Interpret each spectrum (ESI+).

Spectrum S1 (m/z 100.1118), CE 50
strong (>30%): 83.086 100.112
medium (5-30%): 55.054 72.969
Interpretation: Composition C6H14N+; not identified further. Confidence 1.00. tR 14 s.
Assigned peaks: 100.112: C6H14N+ (precursor); 83.086: C6H11+; 55.054: C4H7+

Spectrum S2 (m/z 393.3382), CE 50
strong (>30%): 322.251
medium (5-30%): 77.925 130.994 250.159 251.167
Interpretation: Unassigned. tR 15 s.

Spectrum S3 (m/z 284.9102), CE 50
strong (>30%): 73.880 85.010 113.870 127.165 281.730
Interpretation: Unassigned. tR 14 s.

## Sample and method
Acquired on: Thermo Orbitrap Exploris 240
This injection: run type: blank
Project: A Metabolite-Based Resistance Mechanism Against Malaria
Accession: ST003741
